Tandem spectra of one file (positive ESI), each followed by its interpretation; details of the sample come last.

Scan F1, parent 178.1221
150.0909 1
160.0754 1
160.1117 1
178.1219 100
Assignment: Likely formula C11H15NO ([M+H]+, ion C11H16NO+). Estimated probability 0.92. Elutes at 37 s.
Ranked candidates for C11H15NO [M+H]+: 7-Ethyl-2,3,6,7-tetrahydrocyclopent[b]azepin-8(1H)-one, CCC1CC2=C(NCCC=C2)C1=O, p=0.11; 2,4-dimethyl-5,6,7,8-tetrahydroquinolin-7-ol, Cc1cc(C)c2c(n1)CC(O)CC2, p=0.07; 1-[4-(azetidin-1-yl)phenyl]ethanol, CC(O)c1ccc(N2CCC2)cc1, p=0.05; none of these, p=0.77

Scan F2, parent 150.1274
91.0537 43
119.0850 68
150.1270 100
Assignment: Composition C10H16N+; not identified further. Likely class: Benzene and substituted derivatives. Estimated probability 1.00. Elutes at 54 s.

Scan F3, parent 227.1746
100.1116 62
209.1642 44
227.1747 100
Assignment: Composition C12H23N2O2+; not identified further. Estimated probability 1.00. Elutes at 55 s.

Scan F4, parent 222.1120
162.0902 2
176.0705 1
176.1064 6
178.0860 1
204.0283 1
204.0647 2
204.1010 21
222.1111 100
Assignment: Fragments: 204.1010 C12H14NO2+, 178.0860 C10H12NO2+, 176.1064 C11H14NO+, 176.0705 C10H10NO2+, 162.0902 C10H12NO+. Composition C12H16NO3+; not identified further. Estimated probability 1.00. Elutes at 60 s.

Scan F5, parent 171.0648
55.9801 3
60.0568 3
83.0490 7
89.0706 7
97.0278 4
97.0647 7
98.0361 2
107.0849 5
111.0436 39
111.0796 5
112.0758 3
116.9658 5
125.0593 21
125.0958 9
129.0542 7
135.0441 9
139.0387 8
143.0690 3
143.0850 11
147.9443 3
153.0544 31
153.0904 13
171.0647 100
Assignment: Likely formula C8H10O4 ([M+H]+, ion C8H11O4+). Estimated probability 0.84. Elutes at 68 s.

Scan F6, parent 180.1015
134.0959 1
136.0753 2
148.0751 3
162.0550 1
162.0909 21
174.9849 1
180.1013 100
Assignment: Main product ions: 162.0909 C10H12NO+, 148.0751 C9H10NO+, 136.0753 C8H10NO+, 134.0959 C9H12N+. Likely formula C10H13NO2 ([M+H]+, ion C10H14NO2+). Estimated probability 0.92. Elutes at 73 s.
Ranked candidates for C10H13NO2 [M+H]+: fusaric acid, CCCCc1ccc(C(=O)O)nc1, p=0.10; 3-(5-ethyl-2-pyridinyl)propanoic acid, CCc1ccc(CCC(=O)O)nc1, p=0.04; none of these, p=0.86

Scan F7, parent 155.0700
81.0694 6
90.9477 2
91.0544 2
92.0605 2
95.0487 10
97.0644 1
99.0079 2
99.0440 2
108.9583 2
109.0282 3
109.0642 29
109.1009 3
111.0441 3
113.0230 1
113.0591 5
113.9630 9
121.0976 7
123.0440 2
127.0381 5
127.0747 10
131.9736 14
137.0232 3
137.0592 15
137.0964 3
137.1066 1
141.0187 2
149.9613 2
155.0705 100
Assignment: Fragment formulas: 137.0592 C8H9O2+, 127.0747 C7H11O2+, 109.0642 C7H9O+. Composition C8H11O3+; not identified further. Estimated probability 0.99. Elutes at 79 s.

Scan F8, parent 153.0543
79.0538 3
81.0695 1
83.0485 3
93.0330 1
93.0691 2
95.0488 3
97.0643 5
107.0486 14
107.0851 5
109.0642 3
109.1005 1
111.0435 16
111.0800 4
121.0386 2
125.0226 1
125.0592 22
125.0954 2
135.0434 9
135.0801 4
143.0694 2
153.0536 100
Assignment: Fragment formulas: 135.0434 C8H7O2+, 125.0592 C7H9O2+, 111.0435 C6H7O2+, 107.0486 C7H7O+, 97.0643 C6H9O+, 79.0538 C6H7+. Composition C8H9O3+; not identified further. Estimated probability 1.00. Elutes at 86 s.

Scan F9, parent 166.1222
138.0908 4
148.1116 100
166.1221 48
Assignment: Composition C10H16NO+; not identified further. Likely class: Benzene and substituted derivatives. Estimated probability 1.00. Elutes at 87 s.

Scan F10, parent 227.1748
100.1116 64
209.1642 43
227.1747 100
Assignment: Fragment formulas: 209.1642 C12H21N2O+, 100.1116 C6H14N+. Composition C12H23N2O2+; not identified further. Estimated probability 1.00. Elutes at 91 s.

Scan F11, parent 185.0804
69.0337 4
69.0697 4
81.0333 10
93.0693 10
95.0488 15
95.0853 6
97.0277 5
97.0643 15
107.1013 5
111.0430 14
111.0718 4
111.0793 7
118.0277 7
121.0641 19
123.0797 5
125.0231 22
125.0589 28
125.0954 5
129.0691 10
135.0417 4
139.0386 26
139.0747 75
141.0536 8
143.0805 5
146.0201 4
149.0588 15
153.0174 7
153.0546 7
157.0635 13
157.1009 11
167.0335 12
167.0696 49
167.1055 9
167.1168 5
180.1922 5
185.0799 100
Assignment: Fragment formulas: 167.0696 C9H11O3+, 139.0747 C8H11O2+, 125.0589 C7H9O2+. Likely formula C9H12O4 ([M+H]+, ion C9H13O4+). Estimated probability 0.84. Elutes at 93 s.

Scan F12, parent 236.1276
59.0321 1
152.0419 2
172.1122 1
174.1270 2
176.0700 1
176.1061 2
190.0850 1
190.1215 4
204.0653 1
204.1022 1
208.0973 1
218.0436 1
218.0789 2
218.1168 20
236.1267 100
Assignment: Composition C13H18NO3+; not identified further. Estimated probability 1.00. Elutes at 106 s.

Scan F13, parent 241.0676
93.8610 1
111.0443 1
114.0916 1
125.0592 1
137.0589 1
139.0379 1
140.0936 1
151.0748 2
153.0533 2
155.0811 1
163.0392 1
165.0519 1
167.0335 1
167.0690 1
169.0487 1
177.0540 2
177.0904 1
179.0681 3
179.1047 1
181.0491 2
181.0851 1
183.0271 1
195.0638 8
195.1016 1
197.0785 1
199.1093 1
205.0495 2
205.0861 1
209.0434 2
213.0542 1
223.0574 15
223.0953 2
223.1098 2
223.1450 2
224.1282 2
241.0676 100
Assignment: Likely formula C9H14O6 ([M+Na]+, ion C9H14NaO6+). Estimated probability 0.92. Elutes at 115 s.

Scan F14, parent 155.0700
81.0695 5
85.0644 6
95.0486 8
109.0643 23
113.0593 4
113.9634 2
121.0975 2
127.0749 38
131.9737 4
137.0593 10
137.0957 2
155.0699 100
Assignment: Fragment formulas: 137.0593 C8H9O2+, 127.0749 C7H11O2+, 109.0643 C7H9O+, 95.0486 C6H7O+. Composition C8H11O3+; not identified further. Estimated probability 0.99. Elutes at 121 s.

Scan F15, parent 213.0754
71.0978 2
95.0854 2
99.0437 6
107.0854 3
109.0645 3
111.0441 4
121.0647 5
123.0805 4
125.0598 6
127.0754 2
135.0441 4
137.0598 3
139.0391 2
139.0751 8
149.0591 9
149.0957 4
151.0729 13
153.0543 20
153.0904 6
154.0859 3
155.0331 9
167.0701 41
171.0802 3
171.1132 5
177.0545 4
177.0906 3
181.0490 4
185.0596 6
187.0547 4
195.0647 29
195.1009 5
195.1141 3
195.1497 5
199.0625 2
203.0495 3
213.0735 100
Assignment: Fragment formulas: 195.0647 C10H11O4+, 167.0701 C9H11O3+, 155.0331 C7H7O4+, 153.0543 C8H9O3+, 149.0591 C9H9O2+, 139.0751 C8H11O2+. Likely formula C10H12O5 ([M+H]+, ion C10H13O5+). Estimated probability 0.84. Elutes at 122 s.

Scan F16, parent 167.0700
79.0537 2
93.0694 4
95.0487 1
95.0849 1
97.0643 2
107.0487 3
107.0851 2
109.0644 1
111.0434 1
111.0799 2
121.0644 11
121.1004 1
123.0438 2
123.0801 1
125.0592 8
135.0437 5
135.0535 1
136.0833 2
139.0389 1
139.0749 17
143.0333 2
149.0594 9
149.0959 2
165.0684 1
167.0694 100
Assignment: Assigned ions: 149.0594 C9H9O2+, 139.0749 C8H11O2+, 125.0592 C7H9O2+, 121.0644 C8H9O+. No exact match. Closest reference: 3,4-dihydroxyphenylglycol, OCC(O)c1ccc(O)c(O)c1 ([M+H-H2O]+ 153.0546), shifted by +14.0157 (+CH2). Ion formula C9H11O3+. Treat the relationship as a lead only. Elutes at 134 s.

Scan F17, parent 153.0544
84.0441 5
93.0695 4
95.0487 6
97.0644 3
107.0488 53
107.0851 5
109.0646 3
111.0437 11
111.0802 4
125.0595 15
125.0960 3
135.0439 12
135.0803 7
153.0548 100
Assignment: Composition C8H9O3+; not identified further. Estimated probability 1.00. Elutes at 136 s.

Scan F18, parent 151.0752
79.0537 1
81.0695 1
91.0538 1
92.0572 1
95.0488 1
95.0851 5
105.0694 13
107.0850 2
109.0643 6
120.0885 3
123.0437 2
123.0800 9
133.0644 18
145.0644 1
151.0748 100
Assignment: Fragments: 133.0644 C9H9O+, 123.0800 C8H11O+, 109.0643 C7H9O+, 105.0694 C8H9+. Composition C9H11O2+; not identified further. Estimated probability 1.00. Elutes at 139 s.

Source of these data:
Source given for the study: environmental samples
Mass spectrometer: LTQ Orbitrap Elite
Material: sea spray aerosol on filter
Study: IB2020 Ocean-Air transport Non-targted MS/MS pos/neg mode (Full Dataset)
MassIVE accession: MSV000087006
